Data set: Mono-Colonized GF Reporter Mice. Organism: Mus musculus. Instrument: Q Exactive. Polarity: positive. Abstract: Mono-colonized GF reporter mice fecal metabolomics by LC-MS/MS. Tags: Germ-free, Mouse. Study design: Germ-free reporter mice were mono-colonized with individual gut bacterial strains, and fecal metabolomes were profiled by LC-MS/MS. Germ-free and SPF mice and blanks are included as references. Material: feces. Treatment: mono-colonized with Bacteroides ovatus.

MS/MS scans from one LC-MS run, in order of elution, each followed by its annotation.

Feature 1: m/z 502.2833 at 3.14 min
**large** 126.0223 [C2H8NO3S+],323.2373 [C23H31O+]
**small** 281.2274,341.2483 [C23H33O2+],466.2642 [C25H40NO5S+ loss of 2 H2O],305.2271 [C23H29+],159.1175 [C12H15+],170.0605 [C11H8NO+],161.1329 [C12H17+],95.0857 [C7H11+],147.1173 [C11H15+],448.2507 [C25H38NO4S+ loss of 3 H2O],175.1489 [C13H19+],324.2411,185.1337 [C14H17+],157.1016 [C12H13+],107.0857 [C8H11+],295.2426 [C22H31+],86.0967 [C5H12N+],199.1488 [C15H19+],279.2110,109.1016 [C8H13+],171.1174 [C13H15+],293.1392,197.0815,299.2379,131.0863,316.0908
Ion C25H44NO7S+, likely [M+H]+ of C25H43NO7S; structure open.
Candidates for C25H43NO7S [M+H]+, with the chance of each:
CC(CC(=O)NCCS(=O)(=O)O)C1CCC2C3C(O)C(O)C4CC(O)CCC4(C)C3CCC12C (in silico) (13%)
CC(CC(=O)NCCS(=O)(=O)O)C1CCC2C3C(O)CC4CC(O)CCC4(C)C3CC(O)C12C (6%)
CC12CCC(O)CC1CC(O)C1C2CCC2(C)C(C(CO)CC(=O)NCCS(=O)(=O)O)CCC12 (in silico) (3%)
something else (78%)

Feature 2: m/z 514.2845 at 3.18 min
**large** 126.0223 [C2H8NO3S+]
**small** 335.2371 [C24H31O+],353.2478 [C24H33O2+],208.0643 [C7H14NO4S+],478.2627 [C26H40NO5S+ loss of 2 H2O],159.1169 [C12H15+],371.2583 [C24H35O3+],175.1122 [C12H15O+],460.2520 [C26H38NO4S+ loss of 3 H2O],354.2510,317.2267 [C24H29+],95.0856 [C7H11+],147.1172 [C11H15+],157.1014 [C12H13+],163.1119 [C11H15O+],336.2410,211.1485 [C16H19+],307.2422,145.1016 [C11H13+],81.0701 [C6H9+],135.1172,173.1327 [C13H17+],107.0857 [C8H11+],85.0650 [C5H9O+],121.1014 [C9H13+],161.1328,149.1329,199.1487 [C15H19+]
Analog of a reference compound (CC(CCC(=O)NCCS(=O)(=O)O)C1CCC2C3C=CC4CC(=O)CCC4(C)C3CC(O)C12C); mass difference +18.0106, +H2O. (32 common, 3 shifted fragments) Ion formula C26H44NO7S+. Reads as water added: a hydrated form, or a less dehydrated ion of the same compound. The link is tentative.

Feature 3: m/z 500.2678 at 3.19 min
**large** 126.0223 [C2H8NO3S+]
**small** 321.2212 [C23H29O+],339.2316 [C23H31O2+],357.2429 [C23H33O3+],279.2109,482.2573 [C25H40NO6S+ loss of H2O],159.1169 [C12H15+],297.2214 [C21H29O+],121.1014 [C9H13+],91.8905,293.2264 [C22H29+],107.0856 [C8H11+],311.2367 [C22H31O+],199.1486 [C15H19+],322.2249,91.8876,273.2213 [C19H29O+],157.1012 [C12H13+],81.0701 [C6H9+],109.1012 [C8H13+],95.0857 [C7H11+],70.0655 [C4H8N+],340.2361,133.1019 [C10H13+],483.2594,161.1330 [C12H17+],323.2364 [C23H31O+],147.1171 [C11H15+]
Ion C25H42NO7S+, likely [M+H]+ of C25H41NO7S; structure open. Likely class: Steroids and steroid derivatives.
Candidates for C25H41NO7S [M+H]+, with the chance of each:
CC(CC(=O)NCCS(=O)(=O)O)C1CCC2C3C(O)C(O)C4CC(=O)CCC4(C)C3CCC12C (in silico) (13%)
CC(CC(=O)NCCS(=O)(=O)O)C1CCC2C3CC(=O)C4(O)CC(O)CCC4(C)C3CCC12C (in silico) (3%)
something else (84%)

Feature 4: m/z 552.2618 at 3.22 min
**large** 148.0042,534.2515 [C26H41NNaO7S+ loss of H2O]
**small** 552.2615 [C26H43NNaO8S+ precursor],516.2413,409.2354,535.2522,126.0222 [C2H8NO3S+],128.0180,408.2509,91.8893,411.2507 [C24H36NaO4+],86.0965,517.2437
Ion C26H43NNaO8S+, likely [M+Na]+ of C26H43NO8S; structure open.

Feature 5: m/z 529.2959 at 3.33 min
**large** 209.1329,126.0223 [C2H8NO3S+],333.2214,351.2321,476.2471 [C26H38NO5S+ loss of 2 H2O + NH3]
**small** 210.1363,494.2574 [C26H40NO6S+ loss of H2O + NH3],208.0643 [C7H14NO4S+],477.2500,227.1433 [C16H19O+],315.2112,334.2241,119.0857 [C9H11+],369.2426,352.2354,335.2377,199.1485 [C15H19+],478.2615,95.0857 [C7H11+],323.2373,458.2370 [C26H36NO4S+ loss of H9NO3],512.2688 [C26H42NO7S+ loss of NH3],157.1014 [C12H13+],460.2527,197.1329 [C15H17+],211.1484 [C16H19+],353.2475,223.1483
Ion C26H45N2O7S+, likely [M+NH4]+ of C26H41NO7S; structure open. Likely class: Steroids and steroid derivatives.

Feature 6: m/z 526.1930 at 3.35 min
**large** 123.0443 [C7H7O2+],223.0967 [C12H15O4+],197.0814 [C10H13O4+]
**small** 333.1337 [C18H21O6+],224.0998,191.0710 [C11H11O3+],149.0601 [C9H9O2+],182.0579,124.0477,297.2216 [C21H29O+],198.0848,86.0966,398.1367,85.0284,334.1371,137.0604,298.2245,141.0188,147.0444,211.0970
Ion C24H32NO12+, likely [M+NH4]+ of C24H28O12; structure open.

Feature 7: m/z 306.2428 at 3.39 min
**large** 306.2429 [C19H32NO2+ precursor],91.0543 [C7H7+],214.1804 [C12H24NO2+ loss of C7H8]
**small** 58.0656 [C3H8N+],119.0858 [C9H11+],92.0577,215.1836,91.8899,109.1014 [C8H13+],97.0648 [C6H9O+],113.0599,81.0701,107.0855
Ion C19H32NO2+, likely [M]+ of C19H32NO2; structure open. Likely class: Benzene and substituted derivatives.
Candidates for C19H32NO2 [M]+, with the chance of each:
C[N+](C)(CCCCCCCCCC(=O)O)Cc1ccccc1 (in silico) (21%)
something else (79%)

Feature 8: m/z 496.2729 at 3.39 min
**large** 126.0223 [C2H8NO3S+],335.2371 [C24H31O+],307.2423 [C23H31+],325.2527 [C23H33O+],353.2478 [C24H33O2+],95.0856 [C7H11+]
**small** 159.1170 [C12H15+],478.2622 [C26H40NO5S+ loss of H2O],253.1953 [C19H25+],147.1172 [C11H15+],157.1014 [C12H13+],317.2267 [C24H29+],209.1328 [C16H17+],109.1014 [C8H13+],145.1015 [C11H13+],81.0701 [C6H9+],211.1485 [C16H19+],107.0857 [C8H11+],336.2405,199.1487 [C15H19+],131.0859 [C10H11+],121.1014 [C9H13+],203.1798 [C15H23+],133.1016 [C10H13+],269.1902 [C19H25O+],161.1325 [C12H17+],105.0701 [C8H9+],123.0807 [C8H11O+]
Composition C26H42NO6S+; not identified further. Likely class: Steroids and steroid derivatives.

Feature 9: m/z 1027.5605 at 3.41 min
**large** 335.2371,478.2624,126.0222 [C2H8NO3S+],307.2422,353.2477,325.2527 [C23H33O+],253.1952 [C19H25+],317.2264,496.2731,460.2519 [C26H38NO4S+],95.0856 [C7H11+]
**small** 336.2404,479.2656,157.1014 [C12H13+],159.1169 [C12H15+],147.1172 [C11H15+],209.1329,269.1902 [C19H25O+],203.1798 [C15H23+],199.1487 [C15H19+],109.1014 [C8H13+],227.1431 [C16H19O+],145.1015 [C11H13+],271.2058 [C19H27O+],211.1485 [C16H19+],197.1331 [C15H17+],81.0701 [C6H9+],213.1640 [C16H21+]
Composition C52H87N2O14S2+; not identified further. Another ion of the same compound would help confirm this.

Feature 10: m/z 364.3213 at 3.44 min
**large** 364.3212 [C23H42NO2+ precursor],91.0543 [C7H7+]
**small** 267.1743,272.2584 [C16H34NO2+ loss of C7H8],58.0656 [C3H8N+],119.0858 [C9H11+],331.1904,256.2636 [C16H34NO+],313.1799,285.1843,120.0891,95.0856 [C7H11+],92.0576,211.1117,91.8890,273.2620,69.0702 [C5H9+],81.0700 [C6H9+],238.2552,209.1335,67.0546 [C5H7+],123.1171 [C9H15+],335.2712,226.2339,329.2598,347.2702,97.1013 [C7H13+],84.0808
Composition C23H42NO2+; not identified further.
Candidates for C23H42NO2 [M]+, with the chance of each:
benzoxonium chloride, CCCCCCCCCCCC[N+](CCO)(CCO)Cc1ccccc1 (6%)
C[N+](C)(CCCCCCCCCCCCC(O)CO)Cc1ccccc1 (in silico) (6%)
something else (88%)

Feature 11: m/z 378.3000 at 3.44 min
**large** 378.3004 [C23H40NO3+ precursor],91.0543 [C7H7+]
**small** 286.2380 [C16H32NO3+ loss of C7H8],58.0657 [C3H8N+],202.1234 [C13H16NO+],91.8879,270.2426 [C16H32NO2+],91.8909,92.0576,119.0863 [C9H11+],97.0649 [C6H9O+],287.2415,371.7880,268.2267 [C16H30NO2+],120.0807 [C8H10N+],242.1102,199.1741,72.0810 [C4H10N+],127.0756 [C7H11O2+],271.2478,205.9279,164.0378,74.9436,161.9017,98.9455,74.9458,69.0702 [C5H9+]
Composition C23H40NO3+; not identified further.

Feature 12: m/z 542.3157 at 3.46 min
**large** 88.0394 [C3H6NO2+],152.0379 [C4H10NO3S+],337.2530,442.2953 [C27H40NO4+]
**small** 355.2635 [C24H35O2+],319.2423,424.2847 [C27H38NO3+],106.0323 [C3H8NOS+],159.1170 [C12H15+],338.2561,161.1328 [C12H17+],85.0650 [C5H9O+],147.1171 [C11H15+],443.2988,95.0857 [C7H11+],460.3061 [C27H42NO5+ loss of CH6O2S],107.0857 [C8H11+],213.1640 [C16H21+],199.1483 [C15H19+],142.0500 [C6H8NO3+],356.2670,425.2885,223.1482 [C17H19+],173.1329 [C13H17+],320.2456,309.2580 [C23H33+],145.1015 [C11H13+],109.1013 [C8H13+]
Ion C28H48NO7S+, likely [M+H]+ of C28H47NO7S; structure open.

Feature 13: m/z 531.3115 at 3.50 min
**large** 126.0222 [C2H8NO3S+],335.2372,478.2625 [C26H40NO5S+ loss of 2 H2O + NH3]
**small** 460.2519 [C26H38NO4S+ loss of H9NO3],353.2476,307.2422,317.2263,325.2529 [C23H33O+],253.1951 [C19H25+],208.0643 [C7H14NO4S+],159.1169 [C12H15+],95.0856 [C7H11+],479.2658,496.2729 [C26H42NO6S+ loss of H2O + NH3],336.2405,209.1328,227.1432 [C16H19O+],157.1013 [C12H13+],211.1483 [C16H19+],480.2785,199.1488 [C15H19+],253.1588,337.2533,197.1330 [C15H17+],147.1171 [C11H15+],161.1326 [C12H17+],107.0857 [C8H11+],145.1016 [C11H13+]
Ion formula probably C26H47N2O7S+. Likely class: Steroids and steroid derivatives.
Candidates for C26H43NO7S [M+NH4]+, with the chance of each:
CC(CCC(=O)NCCS(=O)(=O)O)C1CCC2C3C(=O)C(O)C4CC(O)CCC4(C)C3CCC12C (in silico) (14%)
something else (86%)

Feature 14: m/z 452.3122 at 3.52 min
**large** 452.3120 [C24H42N3O5+ precursor],110.0715 [C5H8N3+],156.0770 [C6H10N3O2+]
**small** 406.3062 [C23H40N3O3+ loss of CH2O2],95.0606 [C5H7N2+],97.0650 [C6H9O+],62.0605 [C2H8NO+],398.3046,112.0872 [C5H10N3+],404.7909,89.0599,407.3101,190.0272,149.1220,402.4460,240.8146,250.2723,51.9392
Ion C24H42N3O5+, likely [M+H]+ of C24H41N3O5; structure open. Likely class: Carboxylic acids and derivatives.
Candidates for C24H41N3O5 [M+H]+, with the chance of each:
O=C(O)CCCCCCCCCCCCCCCCC(=O)NC(Cc1cnc[nH]1)C(=O)O (in silico) (12%)
O=C(CCCCCCCC1OC1CCCCCCCCO)NC(Cc1cnc[nH]1)C(=O)O (in silico) (4%)
something else (84%)

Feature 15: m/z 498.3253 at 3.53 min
**large** 108.0479 [C3H10NOS+],398.3055 [C26H40NO2+],416.3160 [C26H42NO3+ loss of CH6O2S],126.0223 [C2H8NO3S+],434.3267 [C26H44NO4+ loss of CH4OS]
**small** 462.3041 [C27H44NO3S+ loss of 2 H2O],90.0373 [C3H8NS+],337.2530 [C24H33O+],319.2423 [C24H31+],435.3296,417.3199,399.3091,159.1170 [C12H15+],480.3140 [C27H46NO4S+ loss of H2O],462.2680,463.3077,380.2956 [C26H38NO+],208.0641 [C7H14NO4S+],498.3238 [C27H48NO5S+ precursor],255.2106 [C19H27+],161.1327 [C12H17+],213.1640 [C16H21+],109.0512,444.2929 [C27H42NO2S+ loss of 3 H2O],338.2561,81.0700,98.0601,199.1486
Ion C27H48NO5S+, likely [M+H]+ of C27H47NO5S; structure open.
Candidates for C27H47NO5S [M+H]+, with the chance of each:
CC(CCC(=O)NCCS(C)=O)C1CCC2C3C(O)C(O)C4CC(O)CCC4(C)C3CCC12C (in silico) (17%)
CC(CCC(=O)NCCS(C)=O)C1CCC2C3C(O)CC4CC(O)CCC4(C)C3CC(O)C12C (5%)
something else (78%)

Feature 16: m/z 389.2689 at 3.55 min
**large** 149.0236 [C8H5O3+]
**small** 353.2479 [C24H33O2+ loss of 2 H2O],71.0859 [C5H11+],371.2591 [C24H35O3+ loss of H2O],335.2371 [C24H31O+ loss of 3 H2O],57.0704 [C4H9+],167.0341 [C8H7O4+],291.1957 [C18H27O3+ loss of C6H10O],389.2691 [C24H37O4+ precursor],147.1171 [C11H15+],159.1171 [C12H15+],107.0858 [C8H11+],135.1172 [C10H15+],354.2508,199.1487,145.1015,121.1015,81.0701,95.0856,109.1015
Composition C24H37O4+; not identified further.

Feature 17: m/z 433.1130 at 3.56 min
**large** 257.0810 [C15H13O4+]
**small** 258.0843,153.0184 [C7H5O4+],131.0496 [C9H7O+],171.0290 [C7H7O5+],337.2529,380.2947,223.1695,107.0859,109.1015,95.0857,81.0701
Composition C21H21O10+; not identified further. Likely class: Flavonoids.

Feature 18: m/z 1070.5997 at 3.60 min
**large** 148.0042,538.2834,413.2649,395.2563
**small** 337.2521,462.2676,502.2600,484.2485,520.2715,539.2861,378.0654,340.1731,676.0306,553.7072,539.6712,592.8922,284.8186,151.1412,79.9451,401.3333,265.1027,173.1538 [C10H21O2+],155.9862 [C4H2N3O2S+],351.9891,114.0230
Composition C52H93N3NaO14S2+; not identified further. Another ion of the same compound would help confirm this.

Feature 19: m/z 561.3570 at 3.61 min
**large** 462.2677 [C26H40NO4S+ loss of C2H13NO3],337.2528 [C16H37N2O3S+],126.0223 [C2H8NO3S+],463.2711,319.2423 [C16H35N2O2S+],209.1329,227.1432 [C16H19O+]
**small** 480.2782 [C26H42NO5S+ loss of C2H11NO2],338.2562,208.0643 [C7H14NO4S+],213.1641 [C16H21+],227.1796 [C17H23+],320.2457,199.1488 [C15H19+],159.1170 [C12H15+],464.2701,91.8893,145.1016 [C11H13+],107.0857 [C8H11+],211.1488 [C16H19+],241.1954 [C18H25+],295.2420 [C22H31+],225.1638 [C17H21+],157.1014 [C12H13+],95.0857 [C7H11+],228.1470,185.1333 [C14H17+],156.0327 [C3H10NO4S+]
Ion C28H53N2O7S+, likely [M+NH4]+ of C28H49NO7S; structure open.

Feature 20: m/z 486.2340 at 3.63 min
**large** 177.0914 [C11H13O2+],275.1644 [C17H23O3+],257.1539 [C17H21O2+],141.0187 [C6H5O4+]
**small** 137.0602 [C8H9O2+],276.1678,293.1748 [C17H25O4+],163.0754 [C10H11O2+],178.0945,247.1697 [C16H23O2+],161.0601 [C10H9O2+],189.0917 [C12H13O2+],149.0600 [C9H9O2+],258.1571,85.0286 [C4H5O2+],191.1073 [C12H15O2+],233.0811 [C13H13O4+],203.0706 [C12H11O3+],201.0916 [C13H13O2+],277.0706,131.0345
Ion C23H36NO10+, likely [M+NH4]+ of C23H32O10; structure open.

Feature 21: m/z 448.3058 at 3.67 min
**large** 76.0396 [C2H6NO2+],430.2949 [C26H40NO4+ loss of H2O],337.2527 [C24H33O+],319.2423 [C24H31+],159.1169 [C12H15+]
**small** 355.2638 [C24H35O2+ loss of C2H7NO3],412.2839 [C26H38NO3+ loss of 2 H2O],161.1327 [C12H17+],158.0813 [C7H12NO3+],133.1017 [C10H13+],199.1488 [C15H19+],85.0650 [C5H9O+],338.2564,121.1016 [C9H13+],81.0702 [C6H9+],105.0702 [C8H9+],147.1172 [C11H15+],431.2976,173.1331 [C13H17+],107.0858 [C8H11+],185.1326 [C14H17+],211.1486 [C16H19+],413.2888,225.1641 [C17H21+],145.1019 [C11H13+],213.1644 [C16H21+],135.1172 [C10H15+],95.0856 [C7H11+]
Ion C26H42NO5+, likely [M+H]+ of C26H41NO5; structure open. Likely class: Steroids and steroid derivatives.
Candidates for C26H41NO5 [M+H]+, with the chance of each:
7-oxo-glycolithocholate, CC(CCC(=O)NCC(=O)O)C1CCC2C3C(=O)CC4CC(O)CCC4(C)C3CCC12C (18%)
CC(CCC(=O)NCC(=O)O)C1CCC2C3CC(=O)C4CC(O)CCC4(C)C3CCC12C (in silico) (3%)
something else (79%)

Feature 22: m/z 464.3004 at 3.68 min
**large** 307.2423 [C23H31+],335.2371 [C24H31O+],353.2477 [C24H33O2+],325.2528 [C23H33O+],95.0856 [C7H11+],209.1327 [C16H17+],126.0222,157.1014 [C12H13+],159.1170 [C12H15+],107.0857 [C8H11+],317.2270 [C24H29+],81.0701 [C6H9+],109.1014 [C8H13+],145.1014 [C11H13+],147.1171 [C11H15+],253.1953 [C19H25+],199.1487 [C15H19+],211.1484 [C16H19+],213.1642 [C16H21+],121.1014 [C9H13+],197.1331 [C15H17+]
**small** 337.2532 [C24H33O+],105.0701 [C8H9+],308.2453,251.1794 [C19H23+],227.1431 [C16H19O+],336.2405,119.0857 [C9H11+]
Ion C26H42NO6+, likely [M+H]+ of C26H41NO6; structure open. Likely class: Steroids and steroid derivatives.
Candidates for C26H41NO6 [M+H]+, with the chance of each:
CC(=CCC(=O)NCC(=O)O)C1CCC2C3C(O)C(O)C4CC(O)CCC4(C)C3CCC12C (in silico) (11%)
something else (89%)
